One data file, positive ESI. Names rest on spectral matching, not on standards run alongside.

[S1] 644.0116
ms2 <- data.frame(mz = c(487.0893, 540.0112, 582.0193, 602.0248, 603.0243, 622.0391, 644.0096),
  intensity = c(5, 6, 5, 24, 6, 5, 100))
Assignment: Best formula C20H18Cl2FN7O10 as [M+K]+; not identified further. Retention 5 s.
Peaks: 487.0893 = C19H14FN7O8+•; 582.0193 = C18H15ClFKN7O10+ (C2H3Cl lost); 644.0096 = precursor

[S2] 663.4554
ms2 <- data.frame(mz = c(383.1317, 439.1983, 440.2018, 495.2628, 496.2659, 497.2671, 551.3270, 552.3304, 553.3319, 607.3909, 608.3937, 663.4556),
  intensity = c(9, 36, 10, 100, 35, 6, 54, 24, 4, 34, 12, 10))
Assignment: Level 2: Tris(2,4-di-tert-butylphenyl)phosphate | C42H63O4P | [M+H]+ | CC(C)(C)c1ccc(OP(=O)(Oc2ccc(C(C)(C)C)cc2C(C)(C)C)Oc2ccc(C(C)(C)C)cc2C(C)(C)C)c(C(C)(C)C)c1. Compound class: Organic phosphoric acids and derivatives. Retention 502 s.
Peaks: 551.3270 = C34H48O4P+ (C8H16 lost); 607.3909 = C38H56O4P+ (C4H8 lost); 663.4556 = precursor

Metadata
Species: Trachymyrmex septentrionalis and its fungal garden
Instrument: impact HD
Study design: Extracts of Trachymyrmex septentrionalis fungus gardens were collected on sampling trips in New Jersey (2017) and North Carolina (2019) and profiled by LC-MS/MS. The design is observational, comparing sampling region and garden chamber, with blanks, QC and standards included.
Extract: dichloromethane:methanol 2:1
Latitude and longitude as deposited: 39.69 N, 74.55 W
Material: fungus garden
Study: Trachymyrmex septentrionalis fungus gardens - NJ2017-NC2019
